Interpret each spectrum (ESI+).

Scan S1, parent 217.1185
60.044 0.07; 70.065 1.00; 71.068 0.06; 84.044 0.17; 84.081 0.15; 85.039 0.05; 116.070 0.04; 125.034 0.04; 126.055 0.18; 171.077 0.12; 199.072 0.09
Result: Ion C9H17N2O4+, likely [M+H]+ of C9H16N2O4; structure open. Class: Carboxylic acids and derivatives. Confidence 0.95. RT 80 s.
Assigned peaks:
- m/z 60.044 C2H6NO+ loss of C7H11NO3
- m/z 70.065 C4H8N+ loss of C5H9NO4
- m/z 84.044 C4H6NO+ loss of C5H11NO3
- m/z 84.081 C5H10N+ loss of C4H7NO4
- m/z 85.039 C3H5N2O+ loss of C6H12O3
- m/z 116.070 C5H10NO2+ loss of C4H7NO2
- m/z 126.055 C6H8NO2+ loss of C3H9NO2
- m/z 171.077 C7H11N2O3+ loss of C2H6O

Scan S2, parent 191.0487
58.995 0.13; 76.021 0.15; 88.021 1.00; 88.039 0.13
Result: Ion C6H11N2O3S+, likely [M+H]+ of C6H10N2O3S; structure open. Class: Carboxylic acids and derivatives. Confidence 0.95. RT 82 s.
Assigned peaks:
- m/z 58.995 C2H3S+ loss of C4H8N2O3
- m/z 76.021 C2H6NS+ loss of C4H5NO3
- m/z 88.021 C3H6NS+ loss of C3H5NO3
- m/z 88.039 C3H6NO2+ loss of C3H5NOS
Candidates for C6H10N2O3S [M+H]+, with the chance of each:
- 2-[[(4R)-1,3-thiazolidine-4-carbonyl]amino]acetic acid, O=C(O)CNC(=O)C1CSCN1 (in silico) 0.22
- other 0.78

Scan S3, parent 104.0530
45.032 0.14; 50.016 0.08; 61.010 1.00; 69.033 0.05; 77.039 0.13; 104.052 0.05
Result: The ion is C4H10NS+. May be an in-source fragment. Confidence 0.96. RT 84 s.
Assigned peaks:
- m/z 61.010 C2H5S+ loss of C2H5N
- m/z 104.052 precursor

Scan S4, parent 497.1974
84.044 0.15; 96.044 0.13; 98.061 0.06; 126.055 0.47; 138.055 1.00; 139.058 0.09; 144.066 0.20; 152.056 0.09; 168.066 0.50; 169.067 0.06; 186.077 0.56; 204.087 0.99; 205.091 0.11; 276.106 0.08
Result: [M+H]+, C19H32N2O13, CC(=O)NC1C(OC2C(CO)OC(O)C(NC(C)=O)C2OC(C)C(=O)O)OC(CO)C(O)C1O, (NAG)(NAM)-None [level 2]. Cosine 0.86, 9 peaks. RT 89 s.
Assigned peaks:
- m/z 84.044 C4H6NO+
- m/z 98.061 C5H8NO+
- m/z 126.055 C6H8NO2+
- m/z 138.055 C7H8NO2+
- m/z 144.066 C6H10NO3+
- m/z 168.066 C8H10NO3+
- m/z 186.077 C8H12NO4+
- m/z 204.087 C8H14NO5+ HexNAc oxonium

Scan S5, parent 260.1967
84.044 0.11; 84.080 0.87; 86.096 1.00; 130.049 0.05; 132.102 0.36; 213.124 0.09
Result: Ion C12H26N3O3+, likely [M+H]+ of C12H25N3O3; structure open. Class: Carboxylic acids and derivatives. Confidence 0.94. RT 113 s.
Assigned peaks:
- m/z 84.044 C4H6NO+ loss of C8H20N2O2
- m/z 84.080 C5H10N+ loss of C7H16N2O3
- m/z 86.096 C5H12N+ loss of C7H14N2O3
- m/z 130.049 C5H8NO3+ loss of C7H18N2
- m/z 132.102 C6H14NO2+ loss of C6H12N2O

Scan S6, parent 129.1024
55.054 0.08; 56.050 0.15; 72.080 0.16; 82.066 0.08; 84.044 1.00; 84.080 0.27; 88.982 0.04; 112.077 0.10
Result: The ion is C6H13N2O+. Confidence 1.00. RT 117 s.
Assigned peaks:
- m/z 55.054 C4H7+ loss of C2H6N2O
- m/z 56.050 C3H6N+ loss of C3H7NO
- m/z 82.066 C5H8N+ loss of CH5NO
- m/z 84.044 C4H6NO+ loss of C2H7N
- m/z 84.080 C5H10N+ loss of CH3NO

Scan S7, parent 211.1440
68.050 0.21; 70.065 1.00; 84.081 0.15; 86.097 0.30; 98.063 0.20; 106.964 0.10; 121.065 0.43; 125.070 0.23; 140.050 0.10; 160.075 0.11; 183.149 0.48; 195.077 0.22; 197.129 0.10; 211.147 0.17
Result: The ion is C11H19N2O2+. Class: Carboxylic acids and derivatives. Confidence 0.99. RT 196 s.
Assigned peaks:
- m/z 68.050 C4H6N+ loss of C7H13NO2
- m/z 70.065 C4H8N+ loss of C7H11NO2
- m/z 84.081 C5H10N+ loss of C6H9NO2
- m/z 86.097 C5H12N+ loss of C6H7NO2
- m/z 121.065 C8H9O+ loss of C3H10N2O
- m/z 125.070 C6H9N2O+ loss of C5H10O
- m/z 183.149 C10H19N2O+ loss of CO
- m/z 197.129 C10H17N2O2+ loss of CH2
- m/z 211.147 precursor

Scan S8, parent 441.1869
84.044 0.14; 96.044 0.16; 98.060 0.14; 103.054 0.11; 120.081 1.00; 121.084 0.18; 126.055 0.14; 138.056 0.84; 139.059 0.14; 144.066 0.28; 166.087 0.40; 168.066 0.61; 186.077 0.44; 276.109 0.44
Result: Ion C20H29N2O9+, likely [M+H]+ of C20H28N2O9; structure open. Confidence 0.97. RT 234 s.
Assigned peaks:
- m/z 84.044 C4H6NO+
- m/z 96.044 C5H6NO+
- m/z 98.060 C5H8NO+
- m/z 103.054 C8H7+
- m/z 120.081 C8H10N+
- m/z 126.055 C6H8NO2+
- m/z 138.056 C7H8NO2+
- m/z 144.066 C6H10NO3+
- m/z 166.087 C9H12NO2+
- m/z 168.066 C8H10NO3+
- m/z 186.077 C8H12NO4+
- m/z 276.109 C11H18NO7+ loss of C9H11NO2

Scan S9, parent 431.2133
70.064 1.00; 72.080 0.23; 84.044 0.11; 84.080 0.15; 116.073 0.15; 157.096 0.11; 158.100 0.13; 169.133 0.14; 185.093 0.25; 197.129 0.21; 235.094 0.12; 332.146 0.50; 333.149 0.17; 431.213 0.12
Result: Unassigned. RT 238 s.

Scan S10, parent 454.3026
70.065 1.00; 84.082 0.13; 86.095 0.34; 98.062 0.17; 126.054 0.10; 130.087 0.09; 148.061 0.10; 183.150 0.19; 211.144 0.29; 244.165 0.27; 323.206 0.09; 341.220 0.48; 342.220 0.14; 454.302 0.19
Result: Ion C22H40N5O5+, likely [M+H]+ of C22H39N5O5; structure open. Class: Polypeptides. Confidence 0.93. RT 277 s.
Assigned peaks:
- m/z 70.065 C4H8N+
- m/z 84.082 C5H10N+
- m/z 126.054 C6H8NO2+
- m/z 130.087 C6H12NO2+
- m/z 148.061 C5H10NO4+
- m/z 183.150 C10H19N2O+
- m/z 211.144 C11H19N2O2+
- m/z 244.165 C11H22N3O3+
- m/z 454.302 precursor
Candidates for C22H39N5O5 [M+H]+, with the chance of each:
- CCC(C)C(N)C(=O)N1CCCC1C(=O)N1CCCC1C(=O)NC(CCCCN)C(=O)O (in silico) 0.20
- other 0.80

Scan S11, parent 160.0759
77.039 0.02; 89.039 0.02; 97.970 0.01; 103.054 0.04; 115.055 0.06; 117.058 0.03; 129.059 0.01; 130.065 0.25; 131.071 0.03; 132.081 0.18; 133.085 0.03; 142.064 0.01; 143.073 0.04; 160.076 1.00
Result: The ion is C10H10NO+. Class: Quinolines and derivatives. May be an in-source fragment. Confidence 1.00. RT 285 s.
Assigned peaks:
- m/z 77.039 C6H5+ loss of C4H5NO
- m/z 89.039 C7H5+ loss of C3H5NO
- m/z 103.054 C8H7+ loss of C2H3NO
- m/z 115.055 C9H7+ loss of CH3NO
- m/z 117.058 C8H7N+•
- m/z 130.065 C9H8N+ loss of CH2O
- m/z 132.081 C9H10N+ loss of CO
- m/z 143.073 C10H9N+•
- m/z 160.076 precursor

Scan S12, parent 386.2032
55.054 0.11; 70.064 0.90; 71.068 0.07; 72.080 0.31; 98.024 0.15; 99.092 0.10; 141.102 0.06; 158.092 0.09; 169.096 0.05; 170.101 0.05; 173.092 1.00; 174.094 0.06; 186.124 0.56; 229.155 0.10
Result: Ion C16H28N5O6+, likely [M+H]+ of C16H27N5O6; structure open. Confidence 0.95. RT 306 s.
Assigned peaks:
- m/z 55.054 C4H7+
- m/z 70.064 C4H8N+
- m/z 72.080 C4H10N+
- m/z 98.024 C4H4NO2+
- m/z 99.092 C5H11N2+
- m/z 141.102 C7H13N2O+
- m/z 158.092 C6H12N3O2+
- m/z 173.092 C7H13N2O3+
- m/z 186.124 C8H16N3O2+
- m/z 229.155 C11H21N2O3+ loss of C5H7N3O3
Candidates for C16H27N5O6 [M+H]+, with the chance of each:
- CC(C)C(NC(=O)C(N)CC(N)=O)C(=O)N1CCCC1C(=O)NCC(=O)O (in silico) 0.22
- other 0.78

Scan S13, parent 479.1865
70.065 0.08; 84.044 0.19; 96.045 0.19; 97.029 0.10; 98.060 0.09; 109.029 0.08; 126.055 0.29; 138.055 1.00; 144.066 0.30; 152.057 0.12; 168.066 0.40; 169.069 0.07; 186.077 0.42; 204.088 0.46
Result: The ion is C19H31N2O12+. Class: Organooxygen compounds. Confidence 1.00. RT 324 s.
Assigned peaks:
- m/z 70.065 C4H8N+
- m/z 84.044 C4H6NO+
- m/z 96.045 C5H6NO+
- m/z 97.029 C5H5O2+
- m/z 98.060 C5H8NO+
- m/z 109.029 C6H5O2+
- m/z 126.055 C6H8NO2+
- m/z 138.055 C7H8NO2+
- m/z 144.066 C6H10NO3+
- m/z 168.066 C8H10NO3+
- m/z 186.077 C8H12NO4+
- m/z 204.088 C8H14NO5+

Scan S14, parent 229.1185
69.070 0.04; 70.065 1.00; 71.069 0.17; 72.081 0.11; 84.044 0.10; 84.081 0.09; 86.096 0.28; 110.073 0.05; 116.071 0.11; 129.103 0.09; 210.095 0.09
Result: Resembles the [M+H]+ spectrum of H-Pro-Val-OH (CC(C)C(NC(=O)C1CCCN1)C(=O)O, m/z 215.1390); the precursor differs by +O -H2. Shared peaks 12, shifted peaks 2. Formula C10H16N2O4, [M+H]+. The scaffold is a hypothesis. RT 333 s.
Assigned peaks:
- m/z 69.070 C5H9+ loss of C5H8N2O4
- m/z 70.065 C4H8N+ loss of C6H9NO4
- m/z 72.081 C4H10N+ loss of C6H7NO4
- m/z 84.044 C4H6NO+ loss of C6H11NO3
- m/z 84.081 C5H10N+ loss of C5H7NO4
- m/z 86.096 C5H12N+ loss of C5H5NO4
- m/z 116.071 C5H10NO2+ loss of C5H7NO2
- m/z 129.103 C6H13N2O+ loss of C4H4O3

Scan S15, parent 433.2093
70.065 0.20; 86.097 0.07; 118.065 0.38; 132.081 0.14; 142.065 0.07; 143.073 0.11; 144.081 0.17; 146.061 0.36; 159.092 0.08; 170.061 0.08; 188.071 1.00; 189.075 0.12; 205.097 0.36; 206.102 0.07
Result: Ion C21H29N4O6+, likely [M+H]+ of C21H28N4O6; structure open. Confidence 0.92. RT 368 s.
Assigned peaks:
- m/z 70.065 C4H8N+
- m/z 86.097 C5H12N+
- m/z 118.065 C8H8N+
- m/z 132.081 C9H10N+
- m/z 142.065 C10H8N+
- m/z 143.073 C10H9N+•
- m/z 144.081 C10H10N+
- m/z 146.061 C9H8NO+
- m/z 159.092 C10H11N2+
- m/z 170.061 C11H8NO+
- m/z 188.071 C11H10NO2+
- m/z 205.097 C11H13N2O2+

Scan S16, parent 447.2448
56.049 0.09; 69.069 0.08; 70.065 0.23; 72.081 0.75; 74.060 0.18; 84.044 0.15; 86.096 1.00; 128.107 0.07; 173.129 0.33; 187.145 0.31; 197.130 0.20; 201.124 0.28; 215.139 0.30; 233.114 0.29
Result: Ion C19H35N4O8+, likely [M+H]+ of C19H34N4O8; structure open. Confidence 0.95. RT 394 s.
Assigned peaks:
- m/z 56.049 C3H6N+
- m/z 69.069 C5H9+
- m/z 70.065 C4H8N+
- m/z 72.081 C4H10N+
- m/z 74.060 C3H8NO+
- m/z 84.044 C4H6NO+
- m/z 86.096 C5H12N+
- m/z 128.107 C7H14NO+
- m/z 173.129 C8H17N2O2+
- m/z 187.145 C9H19N2O2+
- m/z 197.130 C10H17N2O2+
- m/z 201.124 C9H17N2O3+
- m/z 215.139 C10H19N2O3+
- m/z 233.114 C9H17N2O5+
Candidates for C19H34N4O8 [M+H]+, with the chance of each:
- CCC(C)C(N)C(=O)NC(C(=O)NC(C(=O)NC(CC(=O)O)C(=O)O)C(C)C)C(C)O (in silico) 0.14
- other 0.86

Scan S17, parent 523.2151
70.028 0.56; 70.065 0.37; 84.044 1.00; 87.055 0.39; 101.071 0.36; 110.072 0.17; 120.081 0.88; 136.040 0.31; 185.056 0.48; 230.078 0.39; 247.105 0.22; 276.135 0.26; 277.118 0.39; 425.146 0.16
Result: Ion C22H31N6O9+, likely [M+H]+ of C22H30N6O9; structure open. Class: Polypeptides. Confidence 0.99. RT 395 s.
Assigned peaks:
- m/z 70.028 C3H4NO+
- m/z 70.065 C4H8N+
- m/z 84.044 C4H6NO+
- m/z 87.055 C3H7N2O+
- m/z 101.071 C4H9N2O+
- m/z 110.072 C5H8N3+
- m/z 120.081 C8H10N+
- m/z 136.040 C7H6NO2+
- m/z 230.078 C8H12N3O5+
- m/z 247.105 C8H15N4O5+
- m/z 276.135 C14H18N3O3+
- m/z 277.118 C14H17N2O4+
- m/z 425.146 C21H21N4O6+ loss of CH10N2O3
Candidates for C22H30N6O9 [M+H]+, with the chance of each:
- NC(=O)CCC(NC(=O)C(CC(=O)O)NC(=O)C(N)CC(N)=O)C(=O)NC(Cc1ccccc1)C(=O)O (in silico) 0.08
- NC(=O)CCC(NC(=O)C(CC(N)=O)NC(=O)C(N)CC(=O)O)C(=O)NC(Cc1ccccc1)C(=O)O (in silico) 0.05
- other 0.87

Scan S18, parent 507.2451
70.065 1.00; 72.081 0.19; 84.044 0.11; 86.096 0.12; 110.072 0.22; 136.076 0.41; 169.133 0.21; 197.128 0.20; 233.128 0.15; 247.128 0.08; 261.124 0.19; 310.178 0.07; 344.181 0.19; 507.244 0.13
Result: Ion C24H35N4O8+, likely [M+H]+ of C24H34N4O8; structure open. Confidence 0.99. RT 403 s.
Assigned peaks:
- m/z 70.065 C4H8N+
- m/z 72.081 C4H10N+
- m/z 84.044 C4H6NO+
- m/z 86.096 C5H12N+
- m/z 110.072 C5H8N3+
- m/z 136.076 C8H10NO+
- m/z 169.133 C9H17N2O+
- m/z 197.128 C10H17N2O2+
- m/z 233.128 C13H17N2O2+
- m/z 247.128 C10H19N2O5+
- m/z 261.124 C14H17N2O3+
- m/z 344.181 C15H26N3O6+ loss of C9H9NO2
- m/z 507.244 precursor
Candidates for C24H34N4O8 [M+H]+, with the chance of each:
- CC(C)C(NC(=O)C1CCCN1C(=O)C(N)Cc1ccc(O)cc1)C(=O)NC(CCC(=O)O)C(=O)O (in silico) 0.13
- other 0.87

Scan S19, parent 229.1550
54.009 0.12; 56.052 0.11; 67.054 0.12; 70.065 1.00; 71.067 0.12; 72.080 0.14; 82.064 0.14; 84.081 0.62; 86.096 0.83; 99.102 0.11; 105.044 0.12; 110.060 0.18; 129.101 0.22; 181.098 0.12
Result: The ion is C11H21N2O3+. Class: Carboxylic acids and derivatives. Confidence 0.96. RT 406 s.
Assigned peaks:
- m/z 67.054 C5H7+ loss of C6H14N2O3
- m/z 70.065 C4H8N+ loss of C7H13NO3
- m/z 72.080 C4H10N+ loss of C7H11NO3
- m/z 84.081 C5H10N+ loss of C6H11NO3
- m/z 86.096 C5H12N+ loss of C6H9NO3
- m/z 110.060 C6H8NO+ loss of C5H13NO2
- m/z 181.098 C9H13N2O2+ loss of C2H8O

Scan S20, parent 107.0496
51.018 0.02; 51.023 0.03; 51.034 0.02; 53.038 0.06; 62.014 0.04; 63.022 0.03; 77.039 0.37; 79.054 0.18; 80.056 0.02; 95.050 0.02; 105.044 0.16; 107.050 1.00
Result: The ion is C7H7O+. May be an in-source fragment. Confidence 1.00. RT 407 s.
Assigned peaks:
- m/z 51.023 C4H3+ loss of C3H4O
- m/z 53.038 C4H5+ loss of C3H2O
- m/z 63.022 C5H3+ loss of C2H4O
- m/z 77.039 C6H5+ loss of CH2O
- m/z 79.054 C6H7+ loss of CO

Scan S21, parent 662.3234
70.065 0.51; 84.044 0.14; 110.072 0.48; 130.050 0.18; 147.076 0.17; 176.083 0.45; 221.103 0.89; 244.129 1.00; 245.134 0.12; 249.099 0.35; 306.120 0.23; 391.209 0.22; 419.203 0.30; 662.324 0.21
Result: Ion C29H44N9O9+, likely [M+H]+ of C29H43N9O9; structure open. Confidence 0.97. RT 412 s.
Assigned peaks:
- m/z 70.065 C4H8N+
- m/z 84.044 C4H6NO+
- m/z 110.072 C5H8N3+
- m/z 130.050 C5H8NO3+
- m/z 147.076 C5H11N2O3+
- m/z 176.083 C9H10N3O+
- m/z 244.129 C10H18N3O4+
- m/z 249.099 C11H13N4O3+
- m/z 662.324 precursor
Candidates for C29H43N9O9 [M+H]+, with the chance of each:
- CCC(C)C(NC(=O)CNC(=O)C(Cc1cnc[nH]1)NC(=O)C1CCC(=O)N1)C(=O)N1CCCC1C(=O)NC(CCC(N)=O)C(=O)O (in silico) 0.08
- CC(C)CC(NC(=O)CNC(=O)C(Cc1cnc[nH]1)NC(=O)C1CCC(=O)N1)C(=O)N1CCCC1C(=O)NC(CCC(N)=O)C(=O)O (in silico) 0.03
- other 0.89

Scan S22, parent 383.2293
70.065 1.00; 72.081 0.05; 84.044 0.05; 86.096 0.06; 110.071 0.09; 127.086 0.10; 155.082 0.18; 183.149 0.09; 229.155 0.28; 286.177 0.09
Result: Ion C18H31N4O5+, likely [M+H]+ of C18H30N4O5; structure open. Class: Polypeptides. Confidence 0.97. RT 422 s.
Assigned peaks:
- m/z 70.065 C4H8N+
- m/z 72.081 C4H10N+
- m/z 84.044 C4H6NO+
- m/z 86.096 C5H12N+
- m/z 110.071 C5H8N3+
- m/z 127.086 C6H11N2O+
- m/z 155.082 C7H11N2O2+
- m/z 183.149 C10H19N2O+
- m/z 229.155 C11H21N2O3+ loss of C7H10N2O2
- m/z 286.177 C13H24N3O4+ loss of C5H7NO

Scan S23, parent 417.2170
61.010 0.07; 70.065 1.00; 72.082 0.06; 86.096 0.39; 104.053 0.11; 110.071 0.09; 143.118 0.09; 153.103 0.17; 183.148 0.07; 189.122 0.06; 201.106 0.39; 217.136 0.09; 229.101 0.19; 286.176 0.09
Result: Ion C18H33N4O5S+, likely [M+H]+ of C18H32N4O5S; structure open. Confidence 0.98. RT 433 s.
Assigned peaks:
- m/z 61.010 C2H5S+
- m/z 70.065 C4H8N+
- m/z 86.096 C5H12N+
- m/z 104.053 C4H10NS+
- m/z 110.071 C5H8N3+
- m/z 143.118 C7H15N2O+
- m/z 153.103 C8H13N2O+
- m/z 201.106 C9H17N2OS+
- m/z 286.176 C13H24N3O4+ loss of C5H9NOS
Candidates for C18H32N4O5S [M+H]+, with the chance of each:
- CCC(C)C(NC(=O)C(CCSC)NC(=O)C1CCCN1)C(=O)NCC(=O)O (in silico) 0.13
- CSCCC(NC(=O)C1CCCN1)C(=O)NC(CC(C)C)C(=O)NCC(=O)O (in silico) 0.03
- other 0.84

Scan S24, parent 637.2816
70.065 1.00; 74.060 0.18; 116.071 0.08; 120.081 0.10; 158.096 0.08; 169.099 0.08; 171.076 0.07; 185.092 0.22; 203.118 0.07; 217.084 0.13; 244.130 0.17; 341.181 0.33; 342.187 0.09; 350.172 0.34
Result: Ion C28H41N6O11+, likely [M+H]+ of C28H40N6O11; structure open. Confidence 0.93. RT 461 s.
Assigned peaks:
- m/z 70.065 C4H8N+
- m/z 74.060 C3H8NO+
- m/z 116.071 C5H10NO2+
- m/z 120.081 C8H10N+
- m/z 158.096 C11H12N+
- m/z 171.076 C7H11N2O3+
- m/z 185.092 C8H13N2O3+
- m/z 203.118 C12H15N2O+
- m/z 217.084 C9H9N6O+
- m/z 244.130 C10H18N3O4+
- m/z 350.172 C17H24N3O5+
Candidates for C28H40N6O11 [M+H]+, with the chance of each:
- CC(NC(=O)C(CC(=O)O)NC(=O)C(N)C(C)O)C(=O)N1CCCC1C(=O)NC(CO)C(=O)NC(Cc1ccccc1)C(=O)O (in silico) 0.15
- other 0.85

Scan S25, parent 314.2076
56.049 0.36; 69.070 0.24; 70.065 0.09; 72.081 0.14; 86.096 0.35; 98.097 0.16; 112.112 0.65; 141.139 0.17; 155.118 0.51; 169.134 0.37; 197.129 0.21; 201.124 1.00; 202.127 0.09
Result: The ion is C15H28N3O4+. Class: Carboxylic acids and derivatives. Confidence 0.99. RT 461 s.
Assigned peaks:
- m/z 56.049 C3H6N+
- m/z 69.070 C5H9+
- m/z 70.065 C4H8N+
- m/z 72.081 C4H10N+
- m/z 86.096 C5H12N+
- m/z 98.097 C6H12N+
- m/z 112.112 C7H14N+
- m/z 141.139 C8H17N2+ loss of C7H11NO4
- m/z 155.118 C8H15N2O+ loss of C7H13NO3
- m/z 169.134 C9H17N2O+ loss of C6H11NO3
- m/z 197.129 C10H17N2O2+ loss of C5H11NO2
- m/z 201.124 C9H17N2O3+ loss of C6H11NO

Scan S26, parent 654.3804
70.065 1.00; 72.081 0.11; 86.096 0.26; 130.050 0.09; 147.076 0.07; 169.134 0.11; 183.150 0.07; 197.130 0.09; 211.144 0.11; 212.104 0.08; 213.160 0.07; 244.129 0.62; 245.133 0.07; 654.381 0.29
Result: Ion C30H52N7O9+, likely [M+H]+ of C30H51N7O9; structure open. Confidence 0.91. RT 473 s.
Assigned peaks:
- m/z 70.065 C4H8N+
- m/z 72.081 C4H10N+
- m/z 86.096 C5H12N+
- m/z 130.050 C5H8NO3+
- m/z 147.076 C5H11N2O3+
- m/z 169.134 C9H17N2O+
- m/z 183.150 C10H19N2O+
- m/z 211.144 C11H19N2O2+
- m/z 212.104 C9H14N3O3+
- m/z 213.160 C11H21N2O2+
- m/z 244.129 C10H18N3O4+
- m/z 654.381 precursor

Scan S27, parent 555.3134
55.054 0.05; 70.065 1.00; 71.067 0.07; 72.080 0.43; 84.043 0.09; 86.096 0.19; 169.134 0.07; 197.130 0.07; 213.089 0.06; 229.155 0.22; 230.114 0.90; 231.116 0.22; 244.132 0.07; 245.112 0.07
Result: The ion is C25H43N6O8+. This ion alone may not settle the call. Confidence 0.95. RT 480 s.
Assigned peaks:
- m/z 55.054 C4H7+
- m/z 70.065 C4H8N+
- m/z 72.080 C4H10N+
- m/z 86.096 C5H12N+
- m/z 169.134 C9H17N2O+
- m/z 197.130 C10H17N2O2+
- m/z 213.089 C10H9N6+
- m/z 229.155 C11H21N2O3+
- m/z 230.114 C9H16N3O4+

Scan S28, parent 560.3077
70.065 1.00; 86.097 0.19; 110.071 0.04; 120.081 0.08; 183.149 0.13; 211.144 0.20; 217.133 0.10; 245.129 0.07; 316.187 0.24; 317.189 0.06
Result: Ion C28H42N5O7+, likely [M+H]+ of C28H41N5O7; structure open. Confidence 0.97. RT 511 s.
Assigned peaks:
- m/z 70.065 C4H8N+
- m/z 86.097 C5H12N+
- m/z 110.071 C5H8N3+
- m/z 120.081 C8H10N+
- m/z 183.149 C10H19N2O+
- m/z 211.144 C11H19N2O2+
- m/z 217.133 C13H17N2O+
- m/z 245.129 C14H17N2O2+
- m/z 316.187 C14H26N3O5+
Candidates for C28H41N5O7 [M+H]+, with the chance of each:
- CCC(C)C(NC(=O)C1CCCN1C(=O)C(Cc1ccccc1)NC(=O)C1CCCN1)C(=O)NC(CO)C(=O)O (in silico) 0.19
- other 0.81

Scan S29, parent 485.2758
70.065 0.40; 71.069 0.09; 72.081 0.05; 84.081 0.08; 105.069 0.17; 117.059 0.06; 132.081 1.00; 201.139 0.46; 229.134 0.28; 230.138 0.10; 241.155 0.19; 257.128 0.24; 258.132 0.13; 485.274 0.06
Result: The ion is C26H37N4O5+. Class: Carboxylic acids and derivatives. Confidence 0.92. RT 583 s.
Assigned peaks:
- m/z 70.065 C4H8N+
- m/z 72.081 C4H10N+
- m/z 84.081 C5H10N+
- m/z 105.069 C8H9+
- m/z 132.081 C9H10N+
- m/z 201.139 C13H17N2+
- m/z 229.134 C14H17N2O+
- m/z 241.155 C12H21N2O3+
- m/z 257.128 C15H17N2O2+
- m/z 258.132 C10H18N4O4+•
- m/z 485.274 precursor

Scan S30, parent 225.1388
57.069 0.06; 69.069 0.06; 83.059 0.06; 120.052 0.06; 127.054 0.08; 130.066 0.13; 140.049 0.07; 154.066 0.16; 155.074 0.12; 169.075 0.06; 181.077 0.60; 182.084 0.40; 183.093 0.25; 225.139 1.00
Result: Ion C15H17N2+, likely [M+H]+ of C15H16N2; structure open. Confidence 0.94. RT 584 s.
Assigned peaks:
- m/z 57.069 C4H9+ loss of C11H8N2
- m/z 127.054 C10H7+ loss of C5H10N2
- m/z 130.066 C9H8N+ loss of C6H9N
- m/z 140.049 C10H6N+ loss of C5H11N
- m/z 154.066 C11H8N+ loss of C4H9N
- m/z 181.077 C12H9N2+ loss of C3H8
- m/z 182.084 C12H10N2+•
- m/z 225.139 precursor

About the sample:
Organism: Pseudomonas aeruginosa
Instrument: timsTOF Pro
Method: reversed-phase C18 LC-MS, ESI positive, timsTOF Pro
Medium: LB medium
Time: grown to OD600 about 2
Material: bacterial cell pellet
Strain: isolate CH4591
Extract: methanol
Study: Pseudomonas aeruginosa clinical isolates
